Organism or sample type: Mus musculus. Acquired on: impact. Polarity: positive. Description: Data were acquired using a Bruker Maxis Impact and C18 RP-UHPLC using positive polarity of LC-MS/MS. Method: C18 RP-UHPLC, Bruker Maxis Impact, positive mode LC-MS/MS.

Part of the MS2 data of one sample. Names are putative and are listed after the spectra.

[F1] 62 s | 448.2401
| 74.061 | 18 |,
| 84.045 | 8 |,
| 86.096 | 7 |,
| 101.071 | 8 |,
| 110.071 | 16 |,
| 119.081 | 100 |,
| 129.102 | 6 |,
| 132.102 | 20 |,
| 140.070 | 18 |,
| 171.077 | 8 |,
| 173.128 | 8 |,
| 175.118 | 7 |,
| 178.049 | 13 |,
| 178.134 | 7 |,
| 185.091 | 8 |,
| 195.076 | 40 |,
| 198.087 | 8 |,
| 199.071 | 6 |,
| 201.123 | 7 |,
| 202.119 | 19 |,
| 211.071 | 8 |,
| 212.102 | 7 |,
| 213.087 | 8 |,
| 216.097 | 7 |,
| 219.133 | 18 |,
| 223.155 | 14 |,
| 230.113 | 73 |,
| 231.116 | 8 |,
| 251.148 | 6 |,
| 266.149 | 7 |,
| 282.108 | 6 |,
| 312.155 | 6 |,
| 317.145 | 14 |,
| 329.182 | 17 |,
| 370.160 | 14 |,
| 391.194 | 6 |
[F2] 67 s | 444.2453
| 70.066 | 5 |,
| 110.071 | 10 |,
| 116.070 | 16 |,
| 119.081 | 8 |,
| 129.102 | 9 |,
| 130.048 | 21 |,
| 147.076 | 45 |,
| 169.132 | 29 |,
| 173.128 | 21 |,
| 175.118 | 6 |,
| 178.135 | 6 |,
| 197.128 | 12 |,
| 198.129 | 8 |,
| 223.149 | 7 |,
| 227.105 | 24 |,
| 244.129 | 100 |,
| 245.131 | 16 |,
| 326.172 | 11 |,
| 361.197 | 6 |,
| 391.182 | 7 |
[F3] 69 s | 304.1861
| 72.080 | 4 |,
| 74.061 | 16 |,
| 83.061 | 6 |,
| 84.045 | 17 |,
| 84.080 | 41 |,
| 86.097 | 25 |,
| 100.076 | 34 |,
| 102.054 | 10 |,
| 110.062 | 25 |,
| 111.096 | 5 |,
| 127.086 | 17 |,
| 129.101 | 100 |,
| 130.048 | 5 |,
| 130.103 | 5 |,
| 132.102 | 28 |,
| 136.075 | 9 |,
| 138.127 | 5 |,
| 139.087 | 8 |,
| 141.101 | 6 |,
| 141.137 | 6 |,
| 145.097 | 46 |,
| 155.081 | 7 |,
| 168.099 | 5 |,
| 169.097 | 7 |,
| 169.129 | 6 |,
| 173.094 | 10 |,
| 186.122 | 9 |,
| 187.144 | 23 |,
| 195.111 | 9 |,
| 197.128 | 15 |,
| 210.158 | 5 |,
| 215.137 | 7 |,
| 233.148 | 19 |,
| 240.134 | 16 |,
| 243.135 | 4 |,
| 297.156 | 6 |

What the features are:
F1 (448.2401): Likely formula C18H33N5O8 ([M+H]+, ion C18H34N5O8+).
Chance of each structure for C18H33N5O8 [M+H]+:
CC(C)CC(NC(=O)C(CO)NC(=O)C(CCC(N)=O)NC(=O)C(N)C(C)O)C(=O)O (in silico) 15%
CCC(C)C(NC(=O)C(CO)NC(=O)C(CCC(N)=O)NC(=O)C(N)C(C)O)C(=O)O (in silico) 5%
other 80%
Assigned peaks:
84.045 C4H6NO+
86.096 C5H12N+
101.071 C4H9N2O+
110.071 C5H8N3+
119.081 C4H11N2O2+
132.102 C6H14NO2+
140.070 C7H10NO2+
171.077 C7H11N2O3+
173.128 C8H17N2O2+
175.118 C6H15N4O2+
178.049 C9H8NO3+
178.134 C10H16N3+
185.091 C8H13N2O3+
195.076 C9H11N2O3+
198.087 C8H12N3O3+
199.071 C8H11N2O4+
201.123 C9H17N2O3+
202.119 C8H16N3O3+
211.071 C9H11N2O4+
212.102 C9H14N3O3+
213.087 C9H13N2O4+
216.097 C8H14N3O4+
219.133 C9H19N2O4+
223.155 C11H19N4O+
230.113 C9H16N3O4+
266.149 C13H20N3O3+
312.155 C14H22N3O5+
317.145 C12H21N4O6+
329.182 C14H25N4O5+
370.160 C16H24N3O7+
F2 (444.2453): Likely formula C19H33N5O7 ([M+H]+, ion C19H34N5O7+).
Chance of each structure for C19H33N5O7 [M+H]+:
CCC(C)C(NC(=O)C(N)CO)C(=O)N1CCCC1C(=O)NC(CCC(N)=O)C(=O)O (in silico) 13%
CC(C)CC(NC(=O)C(N)CO)C(=O)N1CCCC1C(=O)NC(CCC(N)=O)C(=O)O (in silico) 6%
other 81%
Assigned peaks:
70.066 C4H8N+
110.071 C5H8N3+
116.070 C5H10NO2+
119.081 C4H11N2O2+
147.076 C5H11N2O3+
173.128 C8H17N2O2+
175.118 C6H15N4O2+
197.128 C10H17N2O2+
227.105 C13H13N3O+•
244.129 C10H18N3O4+
361.197 C16H29N2O7+
F3 (304.1861): Likely formula C13H25N3O5 ([M+H]+, ion C13H26N3O5+).
Chance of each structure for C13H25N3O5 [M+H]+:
Ala-Thr-Leu, CC(C)CC(NC(=O)C(NC(=O)C(C)N)C(C)O)C(=O)O 17%
Ala-Thr-Ile, CCC(C)C(NC(=O)C(NC(=O)C(C)N)C(C)O)C(=O)O 6%
other 77%
Assigned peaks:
72.080 C4H10N+
83.061 C4H7N2+
84.080 C5H10N+
86.097 C5H12N+
100.076 C5H10NO+
102.054 C4H8NO2+
127.086 C6H11N2O+
132.102 C6H14NO2+
136.075 C8H10NO+
138.127 C9H16N+
139.087 C7H11N2O+
141.101 C7H13N2O+
141.137 C8H17N2+
145.097 C6H13N2O2+
155.081 C7H11N2O2+
169.097 C8H13N2O2+
173.094 C10H11N3+•
187.144 C9H19N2O2+
197.128 C10H17N2O2+
233.148 C10H21N2O4+
240.134 C11H18N3O3+
